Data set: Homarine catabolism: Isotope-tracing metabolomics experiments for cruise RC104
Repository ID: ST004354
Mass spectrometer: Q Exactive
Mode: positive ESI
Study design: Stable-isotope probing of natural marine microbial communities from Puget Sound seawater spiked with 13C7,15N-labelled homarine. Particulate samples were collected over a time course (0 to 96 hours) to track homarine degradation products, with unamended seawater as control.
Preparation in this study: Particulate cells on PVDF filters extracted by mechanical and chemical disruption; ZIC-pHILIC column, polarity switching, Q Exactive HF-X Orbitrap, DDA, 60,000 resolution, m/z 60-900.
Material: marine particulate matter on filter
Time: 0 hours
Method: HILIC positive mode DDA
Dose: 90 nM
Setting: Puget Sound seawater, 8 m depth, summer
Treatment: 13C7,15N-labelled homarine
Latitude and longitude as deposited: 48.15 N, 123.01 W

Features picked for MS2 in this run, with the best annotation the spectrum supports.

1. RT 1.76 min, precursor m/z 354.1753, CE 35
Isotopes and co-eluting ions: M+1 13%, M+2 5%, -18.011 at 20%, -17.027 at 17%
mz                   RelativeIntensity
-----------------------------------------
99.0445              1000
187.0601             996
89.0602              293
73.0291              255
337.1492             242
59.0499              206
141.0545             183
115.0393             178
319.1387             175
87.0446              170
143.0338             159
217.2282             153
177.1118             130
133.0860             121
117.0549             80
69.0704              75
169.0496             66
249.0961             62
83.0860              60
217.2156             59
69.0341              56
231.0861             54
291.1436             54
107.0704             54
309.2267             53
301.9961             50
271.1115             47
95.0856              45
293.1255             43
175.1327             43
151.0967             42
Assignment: C14H28NO9+; most likely C14H24O9 as [M+NH4]+. No structure assigned.
Peaks: 59.0499 C3H7O+ | 69.0341 C4H5O+ | 69.0704 C5H9+ | 73.0291 C3H5O2+ | 83.0860 C6H11+ | 87.0446 C4H7O2+ | 89.0602 C4H9O2+ | 95.0856 C7H11+ | 99.0445 C5H7O2+ | 107.0704 C4H11O3+ | 115.0393 C5H7O3+ | 117.0549 C5H9O3+ | 133.0860 C6H13O3+ | 141.0545 C7H9O3+ | 143.0338 C6H7O4+ | 151.0967 C6H15O4+ | 169.0496 C8H9O4+ loss of C6H19NO5 | 175.1327 C9H19O3+ loss of C5H9NO6 | 177.1118 C8H17O4+ loss of C6H11NO5 | 187.0601 C8H11O5+ loss of C6H17NO4 | 319.1387 C14H23O8+ loss of H2O + NH3 | 337.1492 C14H25O9+ loss of NH3

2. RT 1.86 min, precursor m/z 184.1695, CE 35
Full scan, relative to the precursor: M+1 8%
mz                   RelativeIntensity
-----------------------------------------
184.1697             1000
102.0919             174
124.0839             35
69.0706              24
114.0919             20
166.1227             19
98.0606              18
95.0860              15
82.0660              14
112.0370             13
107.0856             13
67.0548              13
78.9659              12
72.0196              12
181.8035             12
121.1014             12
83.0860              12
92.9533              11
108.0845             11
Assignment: The ion is C11H22NO+.
Peaks: 67.0548 C5H7+ loss of C6H15NO | 69.0706 C5H9+ loss of C6H13NO | 82.0660 C5H8N+ loss of C6H14O | 83.0860 C6H11+ loss of C5H11NO | 95.0860 C7H11+ loss of C4H11NO | 98.0606 C5H8NO+ loss of C6H14 | 102.0919 C5H12NO+ loss of C6H10 | 107.0856 C8H11+ loss of C3H11NO | 114.0919 C6H12NO+ loss of C5H10 | 121.1014 C9H13+ loss of C2H9NO | 184.1697 precursor

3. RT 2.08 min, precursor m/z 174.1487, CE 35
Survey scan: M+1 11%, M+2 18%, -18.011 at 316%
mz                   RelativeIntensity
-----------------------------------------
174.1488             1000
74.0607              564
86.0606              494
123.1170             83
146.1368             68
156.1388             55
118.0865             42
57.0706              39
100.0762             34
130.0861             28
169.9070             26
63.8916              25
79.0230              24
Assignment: C9H20NO2+; most likely C9H19NO2 as [M+H]+. No structure assigned.
Structure candidates for C9H19NO2 [M+H]+, most likely first: CC1(C)CC(O)CC(C)(C)N1O (0.31) | 2-(3-methylpentan-2-ylamino)propanoic acid, CCC(C)C(C)NC(C)C(=O)O (0.05) | not listed (0.64)
Peaks: 57.0706 C4H9+ loss of C5H11NO2 | 74.0607 C3H8NO+ loss of C6H12O | 86.0606 C4H8NO+ loss of C5H12O | 100.0762 C5H10NO+ loss of C4H10O | 118.0865 C5H12NO2+ loss of C4H8 | 130.0861 C6H12NO2+ loss of C3H8 | 156.1388 C9H18NO+ loss of H2O | 174.1488 precursor

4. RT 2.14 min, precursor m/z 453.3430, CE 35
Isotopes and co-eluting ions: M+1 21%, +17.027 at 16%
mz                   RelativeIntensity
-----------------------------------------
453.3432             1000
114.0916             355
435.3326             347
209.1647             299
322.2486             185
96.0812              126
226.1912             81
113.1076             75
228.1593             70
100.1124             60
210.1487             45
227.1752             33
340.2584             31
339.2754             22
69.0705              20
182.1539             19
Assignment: The ion is C24H45N4O4+. Likely class: Lactams.
Peaks: 69.0705 C5H9+ | 96.0812 C6H10N+ | 100.1124 C6H14N+ | 113.1076 C6H13N2+ | 114.0916 C6H12NO+ | 182.1539 C11H20NO+ | 209.1647 C12H21N2O+ | 210.1487 C12H20NO2+ | 226.1912 C12H24N3O+ | 227.1752 C12H23N2O2+ | 228.1593 C12H22NO3+ | 339.2754 C18H35N4O2+ loss of C6H10O2 | 453.3432 precursor

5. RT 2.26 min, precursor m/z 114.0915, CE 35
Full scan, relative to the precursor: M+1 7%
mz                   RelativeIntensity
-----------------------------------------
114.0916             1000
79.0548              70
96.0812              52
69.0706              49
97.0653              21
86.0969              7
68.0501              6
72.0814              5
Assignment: [M+H]+, C6H11NO, O=C1CCCCCN1, Caprolactam [level 2] The spectrum does not separate it from Cyclohexanone oxime (ON=C1CCCCC1).
Peaks: 68.0501 C4H6N+ loss of C2H6O | 69.0706 C5H9+ loss of CH3NO | 72.0814 C4H10N+ loss of C2H2O | 79.0548 C6H7+ loss of H2O + NH3 | 86.0969 C5H12N+ loss of CO | 96.0812 C6H10N+ loss of H2O | 97.0653 C6H9O+ loss of NH3 | 114.0916 precursor

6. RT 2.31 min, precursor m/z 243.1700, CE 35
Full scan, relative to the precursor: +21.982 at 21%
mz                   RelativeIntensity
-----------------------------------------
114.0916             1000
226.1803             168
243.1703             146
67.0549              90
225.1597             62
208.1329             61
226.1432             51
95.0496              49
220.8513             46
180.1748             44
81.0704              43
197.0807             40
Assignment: The ion is C12H23N2O3+.
Peaks: 67.0549 C5H7+ loss of C7H16N2O3 | 81.0704 C6H9+ loss of C6H14N2O3 | 95.0496 C6H7O+ loss of C6H16N2O2 | 114.0916 C6H12NO+ loss of C6H11NO2 | 208.1329 C12H18NO2+ loss of H2O + NH3 | 225.1597 C12H21N2O2+ loss of H2O | 243.1703 precursor

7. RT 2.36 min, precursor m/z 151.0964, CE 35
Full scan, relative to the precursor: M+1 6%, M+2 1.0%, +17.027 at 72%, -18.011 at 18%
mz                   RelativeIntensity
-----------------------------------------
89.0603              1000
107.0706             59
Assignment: The ion is C6H15O4+.
Peaks: 89.0603 C4H9O2+ loss of C2H6O2 | 107.0706 C4H11O3+ loss of C2H4O

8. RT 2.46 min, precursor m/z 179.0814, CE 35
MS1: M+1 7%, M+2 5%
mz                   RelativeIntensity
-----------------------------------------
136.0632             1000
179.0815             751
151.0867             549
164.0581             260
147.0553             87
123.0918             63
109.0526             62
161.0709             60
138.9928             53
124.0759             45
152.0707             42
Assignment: The ion is C9H11N2O2+.
Peaks: 123.0918 C7H11N2+ loss of C2O2 | 124.0759 C7H10NO+ loss of C2HNO | 136.0632 C7H8N2O+• | 147.0553 C8H7N2O+ loss of CH4O | 151.0867 C8H11N2O+ loss of CO | 152.0707 C8H10NO2+ loss of HCN | 161.0709 C9H9N2O+ loss of H2O | 164.0581 C8H8N2O2+• | 179.0815 precursor

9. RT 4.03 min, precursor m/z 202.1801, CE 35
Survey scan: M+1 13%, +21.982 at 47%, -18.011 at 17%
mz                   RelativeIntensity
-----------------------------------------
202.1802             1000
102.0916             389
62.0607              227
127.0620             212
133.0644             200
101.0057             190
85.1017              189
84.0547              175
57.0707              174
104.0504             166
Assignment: The ion is C11H24NO2+.
Structure candidates for C11H23NO2 [M+H]+, most likely first: 4-Hydroxy-1-(2-hydroxyethyl)-2,2,6,6-tetramethylpiperidine, CC1(C)CC(O)CC(C)(C)N1CCO (0.20) | not listed (0.80)
Peaks: 57.0707 C4H9+ loss of C7H15NO2 | 62.0607 C2H8NO+ loss of C9H16O | 85.1017 C6H13+ loss of C5H11NO2 | 102.0916 C5H12NO+ loss of C6H12O | 202.1802 precursor

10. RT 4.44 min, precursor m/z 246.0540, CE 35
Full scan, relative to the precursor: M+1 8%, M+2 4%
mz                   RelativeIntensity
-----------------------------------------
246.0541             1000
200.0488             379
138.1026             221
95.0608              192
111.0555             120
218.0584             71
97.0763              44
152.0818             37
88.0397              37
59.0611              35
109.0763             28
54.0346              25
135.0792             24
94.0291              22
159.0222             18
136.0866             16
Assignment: Level 4: C8H11N3O4S | [M+H]+.
Peaks: 54.0346 C3H4N+ loss of C5H8N2O4S | 59.0611 C2H7N2+ loss of C6H5NO4S | 88.0397 C3H6NO2+ loss of C5H6N2O2S | 94.0291 C5H4NO+ loss of C3H8N2O3S | 95.0608 C5H7N2+ loss of C3H5NO4S | 97.0763 C5H9N2+ loss of C3H3NO4S | 109.0763 C6H9N2+ loss of C2H3NO4S | 111.0555 C5H7N2O+ loss of C3H5NO3S | 136.0866 C7H10N3+ loss of CH2O4S | 138.1026 C7H12N3+ loss of CO4S | 152.0818 C7H10N3O+ loss of CH2O3S | 159.0222 C5H7N2O2S+ loss of C3H5NO2 | 200.0488 C7H10N3O2S+ loss of CH2O2 | 246.0541 precursor

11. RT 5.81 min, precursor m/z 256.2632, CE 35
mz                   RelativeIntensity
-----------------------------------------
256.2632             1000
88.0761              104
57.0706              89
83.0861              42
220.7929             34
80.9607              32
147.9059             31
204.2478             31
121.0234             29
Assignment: The ion is C16H34NO+.
Structure candidates for C16H33NO [M+H]+, most likely first: 4-Dodecylmorpholine, CCCCCCCCCCCCN1CCOCC1 (0.20) | Palmitamide, CCCCCCCCCCCCCCCC(N)=O (0.04) | not listed (0.76)
Peaks: 57.0706 C4H9+ loss of C12H25NO | 83.0861 C6H11+ loss of C10H23NO | 88.0761 C4H10NO+ loss of C12H24 | 256.2632 precursor

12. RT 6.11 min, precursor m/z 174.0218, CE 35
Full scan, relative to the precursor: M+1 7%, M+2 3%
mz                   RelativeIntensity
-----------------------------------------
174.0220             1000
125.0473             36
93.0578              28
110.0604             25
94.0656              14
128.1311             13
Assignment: C6H8NO3S+; most likely C6H7NO3S as [M+H]+. No structure assigned.
Structure candidates, most likely first: 6-methylpyridine-3-sulfonic acid, Cc1ccc(S(=O)(=O)O)cn1 as [M+H]+ (0.10) | Metanilic acid, Nc1cccc(S(=O)(=O)O)c1 as [M+H]+ (0.08) | Sulfanilic acid, Nc1ccc(S(=O)(=O)O)cc1 as [M+H]+ (0.06) | 1-methylpyridin-1-ium-4-sulfonic acid, C[n+]1ccc(S(=O)(=O)O)cc1 as [M]+ (0.04) | not listed (0.72)
Peaks: 93.0578 C6H7N+• | 94.0656 C6H8N+ loss of SO3 | 110.0604 C6H8NO+ loss of O2S | 125.0473 C6H7NO2+• | 174.0220 precursor
